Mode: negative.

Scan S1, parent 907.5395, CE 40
78.9592	676	O3P-
96.9698	98	H2O4P-
126.9053	98
152.9959	190	C3H6O5P-
165.0573	88
241.0123	378	C6H10O8P-
281.2492	553	C18H33O2-
303.7998	420
327.2333	105	C22H31O2-
351.9347	81
418.8741	81
579.2984	119
765.7677	93
907.5383	999	C49H80O13P- (precursor)
ID: [M-H]- of PI 18:1_22:6, C49H81O13P (rule-based lipid annotation). Eluted at 11.5 min.

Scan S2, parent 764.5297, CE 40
78.9592	212	O3P-
140.0122	95	C2H7NO4P-
196.0384	54	C5H11NO5P-
255.2335	93	C16H31O2-
259.2442	50	C19H31-
281.2490	557	C18H33O2-
303.2336	999	C20H31O2-
303.8002	54
329.2491	134	C22H33O2-
478.2948	70	C23H45NO7P-
764.5303	225	C43H75NO8P- (precursor)
ID: Level 3: PE 18:1_20:4 | C43H76NO8P | [M-H]-. Double-bond positions are not determined. Eluted at 11.6 min.

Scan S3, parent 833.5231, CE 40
78.9592	820	O3P-
96.9698	169	H2O4P-
152.9964	183	C3H6O5P-
223.0018	69	C6H8O7P-
241.0124	310	C6H10O8P-
255.2333	555	C16H31O2-
279.2334	502	C18H31O2-
281.2490	52	C18H33O2-
283.2635	36	C18H35O2-
303.8080	51
327.2335	56	C22H31O2-
391.2266	72	C19H36O6P-
765.5332	41
833.5224	999	C43H78O13P- (precursor)
ID: Level 3: PI 16:0_18:2 | C43H79O13P | [M-H]-. Chain lengths come from the fragments; sn-positions and double-bond positions are open. Eluted at 11.6 min.

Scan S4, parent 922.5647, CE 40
78.9592	266	O3P-
112.9860	168
152.9963	62	C3H6O5P-
168.0433	59	C4H11NO4P-
229.1960	56	C17H25-
283.2435	249	C21H31-
283.2636	70	C18H35O2-
303.7989	203
327.2336	999	C22H31O2-
468.4530	51
536.1031	64
552.3098	91	C29H47NO7P-
718.9701	52
862.5469	335
ID: phosphatidylcholine; PC 22:6_22:6; C52H80NO8P; [M+HCOO]-. Chain lengths come from the fragments; sn-positions and double-bond positions are open. Eluted at 11.6 min.

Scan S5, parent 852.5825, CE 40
78.9592	274	O3P-
168.0437	68	C4H11NO4P-
224.0703	54	C7H15NO5P-
255.2334	471	C16H31O2-
281.2489	439	C18H33O2-
303.2334	818	C20H31O2-
303.7995	62
329.2493	697	C22H33O2-
480.3098	70	C23H47NO7P-
506.3290	63
792.5602	999	C45H79NO8P-
ID: Fragments are those of a phosphatidylcholine. Mass fits PC 38:5, C46H82NO8P, as [M+HCOO]-. Eluted at 11.6 min.

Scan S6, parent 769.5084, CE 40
59.0138	53	C2H3O2-
78.9592	294	O3P-
152.9964	257	C3H6O5P-
255.2334	570	C16H31O2-
283.2651	41	C18H35O2-
284.2682	79
303.2335	999	C20H31O2-
303.7985	138
304.2371	124
305.2395	56
483.2736	45	C22H44O9P-
769.5059	651	C42H74O10P- (precursor)
ID: PG 16:0_20:4, C42H75O10P, [M-H]-; phosphatidylglycerol (or its isomer BMP) by its class-specific fragments. Double-bond positions are not determined. Eluted at 11.6 min.

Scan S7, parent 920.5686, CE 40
112.9860	999	C2H2NaO4-
303.7907	62
ID: Composition C48H84NNaO12P-; not identified further. Another ion of the same compound would help confirm this. Eluted at 11.7 min.

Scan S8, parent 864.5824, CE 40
69.1024	230
78.9592	366	O3P-
96.9603	558
144.0043	232
266.2926	250
269.2492	546	C17H33O2-
303.8027	999
327.2340	569	C22H31O2-
455.2977	250	C32H39O2-
537.0957	288
566.9697	228
729.0907	305
737.6259	390
804.5607	578
ID: Head-group and chain ions give phosphatidylcholine: PC 17:0_22:6, C47H82NO8P, [M+HCOO]-. Eluted at 11.7 min.

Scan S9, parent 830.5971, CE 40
78.9592	66	O3P-
281.2491	999	C18H33O2-
303.7939	52
770.5765	283
ID: Fragments are those of a phosphatidylcholine. Mass fits PC 18:1_18:1, C44H84NO8P, as [M+HCOO]-. Chain lengths come from the fragments; sn-positions and double-bond positions are open. Eluted at 11.7 min.

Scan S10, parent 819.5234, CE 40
78.9592	425	O3P-
83.0716	299
152.9964	401	C3H6O5P-
168.1961	260
220.8978	248
281.2492	648	C18H33O2-
283.2441	368	C21H31-
303.7964	892
327.2342	831	C22H31O2-
489.1827	299
613.8117	276
725.1544	259
737.6348	524
819.5231	999	C46H76O10P- (precursor)
ID: Level 3: PG 18:1_22:6 | C46H77O10P | [M-H]-. Double-bond positions are not determined. Eluted at 11.7 min.

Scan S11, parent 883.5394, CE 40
78.9592	852	O3P-
96.9699	219	H2O4P-
152.9962	219	C3H6O5P-
223.0019	72	C6H8O7P-
241.0123	365	C6H10O8P-
255.2336	69	C16H31O2-
281.2491	530	C18H33O2-
303.2337	189	C20H31O2-
303.7976	70
417.2414	61	C21H38O6P-
579.2958	56	C27H48O11P-
883.5393	999	C47H80O13P- (precursor)
ID: [M-H]- of PI 18:1_20:4, C47H81O13P (rule-based lipid annotation). Eluted at 11.8 min.

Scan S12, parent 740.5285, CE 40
78.9592	147	O3P-
140.0123	48	C2H7NO4P-
279.2334	999	C18H31O2-
281.2490	530	C18H33O2-
303.8075	75
740.5275	160	C41H75NO8P- (precursor)
ID: Lipid: PE 18:1_18:2 (C41H76NO8P, [M-H]-). Chain lengths come from the fragments; sn-positions and double-bond positions are open. Eluted at 11.8 min.

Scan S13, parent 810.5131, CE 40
78.9591	310	O3P-
83.0550	96
140.0123	132	C2H7NO4P-
155.0119	131	C3H8O5P-
277.8142	96
283.2430	161	C21H31-
303.2335	999	C20H31O2-
303.8070	415
327.2339	745	C22H31O2-
358.9769	98
373.3558	114
500.2804	113
805.9401	123
810.5135	184	C47H73NO8P- (precursor)
ID: Fragments are those of a phosphatidylethanolamine. Mass fits PE 20:4_22:6, C47H74NO8P, as [M-H]-. Eluted at 11.9 min.

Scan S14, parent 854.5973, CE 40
78.9592	149	O3P-
168.0435	60	C4H11NO4P-
224.0696	42	C7H15NO5P-
259.2430	68	C19H31-
283.2648	583	C18H35O2-
303.2335	999	C20H31O2-
303.7999	56
508.3407	85	C25H51NO7P-
794.5757	601	C45H81NO8P-
ID: Fragments are those of a phosphatidylcholine. Mass fits PC 18:0_20:4, C46H84NO8P, as [M+HCOO]-. Chain lengths come from the fragments; sn-positions and double-bond positions are open. Eluted at 11.9 min.

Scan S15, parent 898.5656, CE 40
78.9591	383	O3P-
89.0248	89	C3H5O3-
112.9861	215
245.2610	81
259.2445	91	C19H31-
283.2436	117	C21H31-
303.2335	999	C20H31O2-
303.8005	319
327.2339	391	C22H31O2-
533.8611	87
601.3187	85
737.5750	104	C47H77O6-
737.6371	94
838.5474	564
ID: phosphatidylcholine; PC 20:4_22:6; C50H80NO8P; [M+HCOO]-. Chain lengths come from the fragments; sn-positions and double-bond positions are open. Eluted at 11.9 min.

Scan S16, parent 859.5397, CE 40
62.0925	37
78.9592	697	O3P-
96.9699	128	H2O4P-
152.9962	194	C3H6O5P-
223.0017	76	C6H8O7P-
241.0123	410	C6H10O8P-
273.3210	41
279.2334	567	C18H31O2-
281.2491	742	C18H33O2-
303.7977	147
376.3311	49
579.2961	37	C27H48O11P-
804.2491	40
859.5399	999	C45H80O13P- (precursor)
ID: Lipid: PI 18:1_18:2 (C45H81O13P, [M-H]-). Eluted at 11.9 min.

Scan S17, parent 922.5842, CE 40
112.9859	999	C2H2NaO4-
283.2644	47	C18H35O2-
303.7999	152
ID: Composition C48H86NNaO12P-; not identified further. Another ion of the same compound would help confirm this. Eluted at 12.1 min.

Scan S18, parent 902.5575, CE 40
78.9591	50	O3P-
112.9859	999	C2H2NaO4-
134.8427	46
191.1509	53
298.2331	53
303.7994	257
427.6790	49
533.0673	54
572.0999	50
638.7363	60
842.5637	67
902.5555	139	C48H82NNaO11P- (precursor)
ID: Composition C48H82NNaO11P-; not identified further. Another ion of the same compound would help confirm this. Eluted at 12.1 min.

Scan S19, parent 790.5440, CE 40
78.9592	999	O3P-
239.2383	471	C16H31O-
255.2333	222	C16H31O2-
267.2332	160	C17H31O2-
281.2491	563	C18H33O2-
303.8093	197
327.2331	105	C22H31O2-
329.2491	326	C22H33O2-
375.2320	235
393.2431	123
703.4724	141	C41H68O7P-
727.5787	81
730.5382	98
790.5425	159	C45H77NO8P- (precursor)
ID: Lipid: PE 18:1_22:5 (C45H78NO8P, [M-H]-). Chain lengths come from the fragments; sn-positions and double-bond positions are open. Eluted at 12.2 min.

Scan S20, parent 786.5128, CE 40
59.0138	104	C2H3O2-
78.9592	377	O3P-
140.0122	157	C2H7NO4P-
196.0385	88	C5H11NO5P-
279.2333	999	C18H31O2-
283.2435	282	C21H31-
327.2336	709	C22H31O2-
476.2799	75
786.5132	196	C45H73NO8P- (precursor)
ID: Fragments are those of a phosphatidylethanolamine. Mass fits PE 18:2_22:6, C45H74NO8P, as [M-H]-. Double-bond positions are not determined. Eluted at 12.2 min.

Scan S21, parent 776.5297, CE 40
59.0139	63	C2H3O2-
78.9592	368	O3P-
140.0123	150	C2H7NO4P-
156.8771	55
186.2200	54
196.0383	90	C5H11NO5P-
229.1962	52	C17H25-
269.2490	997	C17H33O2-
283.2435	372	C21H31-
303.7963	187
327.2336	999	C22H31O2-
466.2950	173
527.7981	52
776.5299	303	C44H75NO8P- (precursor)
ID: PE 17:0_22:6, C44H76NO8P, [M-H]-; phosphatidylethanolamine by its class-specific fragments. Double-bond positions are not determined. Eluted at 12.2 min.

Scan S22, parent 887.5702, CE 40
78.9592	999	O3P-
96.9697	210	H2O4P-
129.0123	54
152.9964	255	C3H6O5P-
217.2265	57
223.0023	57	C6H8O7P-
241.0125	408	C6H10O8P-
283.2646	853	C18H35O2-
303.7930	215
305.2489	463	C20H33O2-
594.7291	58
640.0975	56
740.9902	67
887.5726	948	C47H84O13P- (precursor)
ID: phosphatidylinositol; PI 18:0_20:3; C47H85O13P; [M-H]-. Eluted at 12.2 min.

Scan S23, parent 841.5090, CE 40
78.9592	248	O3P-
152.9964	261	C3H6O5P-
166.8661	202
243.1113	233
259.7407	182
294.2673	215
303.2336	999	C20H31O2-
303.7912	545
309.7622	219
327.2341	563	C22H31O2-
406.9052	212
647.9542	202
841.5057	264	C48H74O10P- (precursor)
ID: Level 3: PG 20:4_22:6 | C48H75O10P | [M-H]-. Chain lengths come from the fragments; sn-positions and double-bond positions are open. Eluted at 12.3 min.

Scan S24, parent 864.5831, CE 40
78.9592	260	O3P-
143.8908	51
168.0437	64	C4H11NO4P-
204.0207	54
229.1964	72	C17H25-
269.2489	758	C17H33O2-
279.2340	63	C18H31O2-
283.2438	234	C21H31-
303.7999	233
327.2336	999	C22H31O2-
494.3258	127	C24H49NO7P-
804.5580	624	C46H79NO8P-
814.5449	53
837.4883	50
ID: Lipid: PC 17:0_22:6 (C47H82NO8P, [M+HCOO]-). Double-bond positions are not determined. Eluted at 12.4 min.

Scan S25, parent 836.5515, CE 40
78.9593	311	O3P-
168.0434	96	C4H11NO4P-
241.2178	772	C15H29O2-
245.0722	83
262.1471	76
283.2435	239	C21H31-
303.7995	330
327.2335	999	C22H31O2-
329.2488	79	C22H33O2-
340.0763	73
457.1364	75
466.2942	131	C22H45NO7P-
776.5281	702	C44H75NO8P-
803.6960	80
ID: Fragments are those of a phosphatidylcholine. Mass fits PC 15:0_22:6, C45H78NO8P, as [M+HCOO]-. Double-bond positions are not determined. Eluted at 12.4 min.

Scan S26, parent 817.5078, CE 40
78.9593	80	O3P-
86.0398	43
152.9961	94	C3H6O5P-
178.8580	42
279.2335	999	C18H31O2-
283.2437	78	C21H31-
303.7893	120
303.8102	72
327.2332	238	C22H31O2-
409.2426	50
463.2260	72	C25H36O6P-
600.9719	48
682.9664	44
817.5005	184	C46H74O10P- (precursor)
ID: phosphatidylglycerol (or its isomer BMP); PG 18:2_22:6; C46H75O10P; [M-H]-. Eluted at 12.4 min.

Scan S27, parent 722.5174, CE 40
78.9592	168	O3P-
140.0122	52	C2H7NO4P-
259.2438	48	C19H31-
303.2335	999	C20H31O2-
436.2838	122	C21H43NO6P-
722.5170	208	C41H73NO7P- (precursor)
ID: Composition C41H73NO7P-; not identified further. Likely class: Glycerophospholipids. Eluted at 12.4 min.

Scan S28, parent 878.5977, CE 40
78.9592	339	O3P-
112.9860	999
140.0805	190
188.0890	200
198.8930	188
289.8085	199
303.2326	255	C20H31O2-
303.7907	552
304.1955	216
307.2652	348	C20H35O2-
327.2326	255
329.2497	348	C22H33O2-
677.4377	198
818.5715	666	C47H81NO8P-
ID: Fragments are those of a phosphatidylcholine. Mass fits PC 20:2_20:4, C48H84NO8P, as [M+HCOO]-. Eluted at 12.4 min.

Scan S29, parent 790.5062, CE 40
78.9592	599	O3P-
96.8887	102
144.9140	96
216.8934	101
303.2343	999	C20H31O2-
303.7989	590
313.3535	93
436.2855	147
526.0858	96
543.5779	115
696.1795	119
704.1488	101
722.5160	691	C41H73NO7P-
730.5956	159
ID: Lipid PE O-36:5 (C41H74NO7P, [M-H+HCOONa]-); chains and positions are not fixed. Another ion of the same compound would help confirm this. Eluted at 12.4 min.

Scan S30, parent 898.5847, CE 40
112.9860	999	C2H2NaO4-
303.8049	88
ID: Composition C46H86NNaO12P-; not identified further. Another ion of the same compound would help confirm this. Eluted at 12.5 min.

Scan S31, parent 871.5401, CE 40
73.0801	72
78.9592	444	O3P-
96.9697	123	H2O4P-
117.0612	67
152.9966	171	C3H6O5P-
170.7923	72
205.7683	69
241.0124	247	C6H10O8P-
269.2492	591	C17H33O2-
303.2332	125	C20H31O2-
303.8007	340
393.7675	82
703.6196	87
871.5404	999	C46H80O13P- (precursor)
ID: [M-H]- of PI 17:0_20:4, C46H81O13P (rule-based lipid annotation). Chain lengths come from the fragments; sn-positions and double-bond positions are open. Eluted at 12.5 min.

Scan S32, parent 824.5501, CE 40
72.0801	107
78.9591	134	O3P-
108.8461	126
194.0675	149	C6H12NO6-
215.9161	122
255.2331	838	C16H31O2-
301.2176	999	C20H29O2-
303.7904	261
303.8107	225
668.8297	138
764.5283	827	C43H75NO8P-
824.5399	178	C45H79NO10P- (precursor)
ID: phosphatidylcholine; PC 16:0_20:5; C44H78NO8P; [M+HCOO]-. Double-bond positions are not determined. Eluted at 12.5 min.

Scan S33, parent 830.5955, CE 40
78.9592	100	O3P-
279.2334	999	C18H31O2-
283.2646	361	C18H35O2-
303.7997	55
770.5762	483
ID: [M+HCOO]- of PC 18:0_18:2, C44H84NO8P (rule-based lipid annotation). Eluted at 12.5 min.

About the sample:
Organism: Homo sapiens
MS platform: Thermo Q Exactive HF-X Orbitrap
Sample: treatment: untreated control; material: monocytes (cultured cells); method: reversed phase C18, negative mode; sample source: Cultured cells; chromatography: Reversed phase; ACQUITY UPLC BEH C18 (100 x 2.1mm,1.7um)
Title: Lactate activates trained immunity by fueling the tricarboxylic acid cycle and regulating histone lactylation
